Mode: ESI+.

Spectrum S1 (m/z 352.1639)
222.111 <7>
220.111 <7>
206.063 <7>
188.069 <7>
186.089 <7>
170.060 <16> = C11H8NO+ (C9H14N2O2 lost)
170.024 <7>
166.085 <9>
160.093 <12>
160.075 <12>
159.092 <100> = C10H11N2+ (C10H11NO3 lost)
159.040 <7>
158.083 <12>
146.060 <18> = C9H8NO+
145.081 <9>
144.082 <58> = C10H10N+
142.067 <26>
142.033 <38>
133.081 <16>
132.080 <72> = C9H10N+
130.090 <7>
130.065 <34> = C9H8N+
129.101 <9>
120.082 <55> = C8H10N+
116.055 <11>
115.053 <10>
114.038 <10>
98.005 <6>
Identity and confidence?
Tentative: Trp-Phe (C20H21N3O3, [M+H]+), NC(Cc1c[nH]c2ccccc12)C(=O)NC(Cc1ccccc1)C(=O)O, or a close isomer. Belongs to Organic acids and derivatives / Carboxylic acids and derivatives. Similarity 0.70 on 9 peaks. Observed at 231 s.

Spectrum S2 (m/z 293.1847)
121.086 <14>
120.081 <100> = C8H10N+ (C8H15NO3 lost)
118.063 <4>
103.055 <32> = C8H7+ (C8H18N2O3 lost)
93.071 <7>
Identity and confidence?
Likely formula C16H24N2O3 ([M+H]+, ion C16H25N2O3+). Class: Carboxylic acids and derivatives. Observed at 239 s.
Candidates for C16H24N2O3 [M+H]+, with the chance of each: COC(=O)C(CC(C)C)NC(=O)C(N)Cc1ccccc1 (0.12); CCC(C)C(NC(=O)C(N)Cc1ccccc1)C(=O)OC (in silico) (0.04); not listed (0.84)

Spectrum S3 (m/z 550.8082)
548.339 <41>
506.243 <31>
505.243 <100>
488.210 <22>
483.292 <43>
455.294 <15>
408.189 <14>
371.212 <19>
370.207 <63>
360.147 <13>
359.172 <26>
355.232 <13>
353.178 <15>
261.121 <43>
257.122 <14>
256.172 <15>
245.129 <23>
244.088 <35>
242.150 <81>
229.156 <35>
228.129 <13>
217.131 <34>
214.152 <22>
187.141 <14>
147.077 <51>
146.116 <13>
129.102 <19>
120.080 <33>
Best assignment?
Unassigned. Observed at 240 s.

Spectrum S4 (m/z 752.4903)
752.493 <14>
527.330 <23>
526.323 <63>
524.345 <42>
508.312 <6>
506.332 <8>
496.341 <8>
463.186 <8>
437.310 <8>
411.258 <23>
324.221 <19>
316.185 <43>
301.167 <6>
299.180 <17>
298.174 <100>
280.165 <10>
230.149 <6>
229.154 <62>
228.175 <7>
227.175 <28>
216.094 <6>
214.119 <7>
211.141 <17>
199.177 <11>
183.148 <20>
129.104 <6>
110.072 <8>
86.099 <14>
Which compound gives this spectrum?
No confident match or formula. Observed at 256 s.

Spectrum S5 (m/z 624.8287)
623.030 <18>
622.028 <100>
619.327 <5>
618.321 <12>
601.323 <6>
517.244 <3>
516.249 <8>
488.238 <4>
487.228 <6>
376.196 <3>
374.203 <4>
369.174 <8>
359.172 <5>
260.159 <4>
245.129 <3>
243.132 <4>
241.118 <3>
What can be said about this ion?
Unknown. Observed at 270 s.

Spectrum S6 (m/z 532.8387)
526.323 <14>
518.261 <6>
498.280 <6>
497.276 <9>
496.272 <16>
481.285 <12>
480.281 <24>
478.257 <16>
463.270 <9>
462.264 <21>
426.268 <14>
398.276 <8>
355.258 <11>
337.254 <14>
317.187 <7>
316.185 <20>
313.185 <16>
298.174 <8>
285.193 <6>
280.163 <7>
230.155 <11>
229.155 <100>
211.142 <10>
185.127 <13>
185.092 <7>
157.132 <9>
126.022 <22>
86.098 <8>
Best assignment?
Unassigned. Observed at 271 s.

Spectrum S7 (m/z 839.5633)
585.359 <6> = C29H54NaO10+
449.288 <6>
447.278 <7> = C26H39O6+
433.289 <4>
432.281 <15>
431.274 <100>
430.264 <11>
429.259 <33>
373.274 <4>
371.251 <3>
355.258 <6>
347.150 <3>
270.107 <4>
261.159 <7>
217.151 <3>
199.181 <4>
177.055 <18> = C10H9O3+
120.080 <3>
113.069 <4>
Which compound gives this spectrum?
The ion is C48H80NaO10+. Class: Steroids and steroid derivatives. Observed at 304 s.

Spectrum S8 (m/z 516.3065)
465.255 <6>
455.211 <14>
396.287 <6> = C19H43NO5P+ (C7H4O2 lost)
349.182 <6>
317.153 <8> = C15H26O5P+ (C11H21NO2 lost)
309.240 <9>
285.998 <6>
269.180 <6>
201.159 <6>
195.015 <6>
185.073 <8>
184.073 <100> = C5H15NO4P+
181.023 <6>
162.136 <6>
162.018 <8>
140.058 <6>
133.101 <6> = C10H13+
125.000 <6> = C2H6O4P+
117.072 <7>
112.021 <6>
104.106 <26> = C5H14NO+
95.085 <8> = C7H11+
87.100 <8>
86.101 <15>
Identity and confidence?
Level 3: LPC 18:4 | C26H46NO7P | [M+H]+. Observed at 352 s.

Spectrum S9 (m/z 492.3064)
309.240 <6>
185.076 <8>
184.072 <100>
125.000 <12> = C2H6O4P+
104.108 <25> = C5H14NO+
What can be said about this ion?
LPC 16:2, C24H46NO7P, [M+H]+; lysophosphatidylcholine by its class-specific fragments. Observed at 353 s.

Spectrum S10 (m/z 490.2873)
490.290 <6> = C22H46NNaO7P+ precursor
433.220 <3>
432.218 <17>
431.216 <100> = C19H37NaO7P+ (C3H9N lost)
387.186 <5>
285.242 <32> = C17H33O3+
211.204 <3>
184.073 <12>
146.982 <28> = C2H5NaO4P+
104.108 <41> = C5H14NO+
86.097 <5> = C5H12N+
What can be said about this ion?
Tentative: LPC 14:0 (C22H46NO7P, [M+Na]+). Class: lysophosphatidylcholine. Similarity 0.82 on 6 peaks. Observed at 359 s.

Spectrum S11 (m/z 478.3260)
478.321 <10>
335.257 <5> = C21H35O3+ (C3H14NO3P lost)
297.237 <5>
258.109 <4>
185.076 <6>
184.073 <100> = C5H15NO4P+
125.001 <10> = C2H6O4P+
104.107 <26> = C5H14NO+
86.097 <4>
What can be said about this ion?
The ion is C24H49NO6P+. Class: Glycerophospholipids. Observed at 360 s.

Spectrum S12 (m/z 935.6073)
935.597 <16>
571.402 <4>
518.319 <14>
490.288 <16>
470.317 <4>
469.312 <18>
468.307 <100>
451.293 <4>
431.214 <4>
185.075 <4>
184.072 <29> = C5H15NO4P+
104.107 <13> = C5H14NO+
What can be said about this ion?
The ion is C44H93N2O14P2+. Class: Glycerophospholipids. Observed at 361 s.

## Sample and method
Organism: Mus musculus
MS platform: maXis 4G
Preparation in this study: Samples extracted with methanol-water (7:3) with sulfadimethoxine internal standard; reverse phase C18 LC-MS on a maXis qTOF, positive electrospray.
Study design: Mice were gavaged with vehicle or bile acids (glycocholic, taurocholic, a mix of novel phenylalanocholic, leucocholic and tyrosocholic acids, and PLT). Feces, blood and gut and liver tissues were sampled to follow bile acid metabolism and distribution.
Sample metadata: treatment: glycocholic acid gavage; extract: methanol-water (7:3); material: stomach
Data set: Bile acids gavage experiment
Repository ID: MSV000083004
